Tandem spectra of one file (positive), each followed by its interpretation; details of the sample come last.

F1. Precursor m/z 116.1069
67.0859 56
70.0650 240 C4H8N+
70.9297 50
71.0857 57 C5H11+
74.0599 66 C3H8NO+
74.0963 189 C4H12N+
75.0998 90
79.0540 54
81.0698 132 C6H9+
98.0713 64
98.0963 999 C6H12N+
116.1069 535 C6H14NO+ (precursor)
Interpretation: Ion formula C6H14NO+; adduct and structure open. Confidence 1.00. It comes off at 551 s.

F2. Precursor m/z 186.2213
57.0701 108 C4H9+
74.0962 61 C4H12N+
130.1588 179 C8H20N+
186.2212 999 C12H28N+ (precursor)
Interpretation: Ion formula C12H28N+; adduct and structure open. Likely class: Organonitrogen compounds. Confidence 1.00. It comes off at 576 s.

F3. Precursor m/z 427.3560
55.0544 109 C4H7+
69.0698 309 C5H9+
81.0698 71 C6H9+
83.0854 123 C6H11+
95.0854 78 C7H11+
97.1010 57 C7H13+
109.1012 57 C8H13+
137.0962 72 C9H13O+
149.0957 104 C10H13O+
163.1114 75 C11H15O+
165.0908 999 C10H13O2+
191.1064 61 C12H15O2+
205.1220 94 C13H17O2+
427.3566 173 C29H47O2+ (precursor)
Interpretation: Ion formula C29H47O2+; adduct and structure open. Likely class: Prenol lipids. Confidence 0.99. It comes off at 517 s.

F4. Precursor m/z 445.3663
55.0544 153 C4H7+
57.0699 69 C4H9+
69.0698 257 C5H9+
81.0697 104 C6H9+
83.0853 148 C6H11+
97.1009 65 C7H13+
137.0960 115 C9H13O+
149.0959 76 C10H13O+
151.0748 66 C9H11O2+
165.0907 999 C10H13O2+
177.0907 100 C11H13O2+
191.1070 87 C12H15O2+
205.1219 116 C13H17O2+
427.3569 163 C29H47O2+
Interpretation: Ion formula C29H49O3+; adduct and structure open. Likely class: Prenol lipids. Confidence 1.00. It comes off at 524 s.

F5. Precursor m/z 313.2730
55.0544 274 C4H7+
57.0700 999 C4H9+
67.0541 412 C5H7+
69.0698 405 C5H9+
71.0855 852 C5H11+
81.0697 673 C6H9+
83.0852 351 C6H11+
95.0852 385 C7H11+
97.1012 302 C7H13+
109.1011 272 C8H13+
141.1272 468 C9H17O+
245.2261 302 C18H29+
263.2361 300 C18H31O+
299.2572 743 C18H35O3+
Interpretation: Ion formula C19H37O3+; adduct and structure open. Likely class: Fatty Acyls. Confidence 1.00. It comes off at 519 s.

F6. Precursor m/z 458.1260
72.0807 728 C4H10N+
95.0855 371 C7H11+
109.1007 257 C8H13+
115.0367 793 C3H8NaO3+
134.0598 387 C8H8NO+
155.1371 214
177.0540 230 C10H9O3+
258.0711 230
277.0694 198 C14H13O6+
318.0907 224
336.1065 674 C16H18NO7+
337.0897 608
440.1159 999 C17H23NNaO11+
458.1241 866 C17H25NNaO12+ (precursor)
Interpretation: Ion C17H25NNaO12+, likely [M+Na]+ of C17H25NO12; structure open. This ion alone may not settle the call. Confidence 0.77. It comes off at 518 s.

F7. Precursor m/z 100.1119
55.0544 527 C4H7+
72.0806 56 C4H10N+
83.0853 999 C6H11+
100.1119 440 C6H14N+ (precursor)
Interpretation: Ion formula C6H14N+; adduct and structure open. Likely class: Organonitrogen compounds. Confidence 1.00. It comes off at 548 s.

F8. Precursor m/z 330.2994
55.0543 125 C4H7+
57.0700 373 C4H9+
67.0541 153 C5H7+
69.0698 195 C5H9+
71.0855 448 C5H11+
81.0697 299 C6H9+
83.0853 182 C6H11+
95.0852 193 C7H11+
97.1009 145 C7H13+
109.1007 124 C8H13+
141.1273 284 C9H17O+
263.2364 158 C18H31O+
299.2573 999 C18H35O3+
313.2731 166 C19H37O3+
Interpretation: Ion formula C19H40NO3+; adduct and structure open. Likely class: Fatty Acyls. Confidence 1.00. It comes off at 519 s.

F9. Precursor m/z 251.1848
57.0336 80 C3H5O+
59.0493 999 C3H7O+
91.0616 103
95.9123 54
117.0906 186 C6H13O2+
199.0283 58
Interpretation: Ion C12H27O5+, likely [M+H]+ of C12H26O5; structure open. Likely class: Organooxygen compounds. Confidence 0.96. It comes off at 555 s.
Possible structures for C12H26O5 [M+H]+ (probability): Tetrapropylene glycol, CC(O)COC(C)COC(C)COC(C)CO: 0.54; CC(O)COCC(C)OC(C)COCC(C)O: 0.07; 1-[2-[2-(2-hydroxypropoxy)propoxy]propoxy]propan-2-ol, CC(O)COCC(C)OCC(C)OCC(C)O: 0.06; 3-[3-[3-(3-hydroxypropoxy)propoxy]propoxy]propan-1-ol, OCCCOCCCOCCCOCCCO: 0.04; something else: 0.29

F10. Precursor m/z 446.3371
55.0544 181 C4H7+
69.0699 223 C5H9+
81.0698 154 C6H9+
83.0854 146 C6H11+
95.0852 142 C7H11+
137.0956 115 C9H13O+
149.0957 108 C10H13O+
150.0668 151 C7H8N3O+
151.0751 797 C9H11O2+
165.0907 999 C10H13O2+
166.0943 207
191.1062 220 C12H15O2+
428.3272 129 C26H42N3O2+
446.3367 563 C26H44N3O3+ (precursor)
Interpretation: Formula C26H43N3O3 ([M+H]+), rings plus double bonds: 7. No structure assigned. It comes off at 523 s.

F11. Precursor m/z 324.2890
55.0544 42 C4H7+
62.0601 999 C2H8NO+
67.0542 162 C5H7+
69.0697 45 C5H9+
79.0540 35
81.0697 161 C6H9+
93.0695 31
95.0855 114 C7H11+
109.1012 49 C8H13+
307.2622 30
324.2892 170 C20H38NO2+ (precursor)
Interpretation: [M+H]+ of NAE 18:2, C20H37NO2. Confidence 0.99. It comes off at 521 s.

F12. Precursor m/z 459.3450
69.0698 167 C5H9+
81.0697 194 C6H9+
95.0852 123 C7H11+
109.1012 96 C8H13+
119.0849 83 C9H11+
136.0788 125
149.0956 142 C10H13O+
162.0673 78
165.0907 999 C10H13O2+
203.1064 83 C13H15O2+
205.1217 107 C13H17O2+
413.3425 115 C28H45O2+
441.3345 129 C29H45O3+
459.3469 91 C29H47O4+ (precursor)
Interpretation: Ion formula C29H47O4+; adduct and structure open. Likely class: Prenol lipids. Confidence 1.00. It comes off at 536 s.

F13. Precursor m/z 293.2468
55.0544 145 C4H7+
67.0542 862 C5H7+
69.0696 96 C5H9+
79.0540 136 C6H7+
81.0697 999 C6H9+
91.0666 96
93.0696 138 C7H9+
95.0854 908 C7H11+
101.0594 347 C5H9O2+
109.1010 361 C8H13+
119.0854 111 C9H11+
123.1165 143 C9H15+
177.1269 96 C12H17O+
293.2465 273 C19H33O2+ (precursor)
Interpretation: Ion formula C19H33O2+; adduct and structure open. Confidence 1.00. It comes off at 514 s.

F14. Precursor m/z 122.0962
56.0496 146 C3H6N+
79.0057 38
80.9482 39
104.0705 120
105.0696 52 C8H9+
122.0962 999 C8H12N+ (precursor)
Interpretation: Ion C8H12N+, likely [M+H]+ of C8H11N; structure open. Confidence 0.91. It comes off at 560 s.
Possible structures for C8H11N [M+H]+ (probability): 2,7-dihydro-1H-azonine, C1=CCC=CNCC=C1: 0.12; tricyclo[3.2.1.02,4]oct-6-en-3-amine, NC1C2C3C=CC(C3)C12: 0.07; cyclohepta-1,4,6-trien-1-ylmethanamine, NCC1=CCC=CC=C1: 0.05; Phenethylamine, NCCc1ccccc1: 0.04; Phenylethylamine, CC(N)c1ccccc1: 0.04; something else: 0.68

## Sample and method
Organism: Mus musculus
MS platform: Q Exactive
This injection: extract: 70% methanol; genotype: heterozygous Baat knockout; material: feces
Study: BAAT knockout mouse metabolome
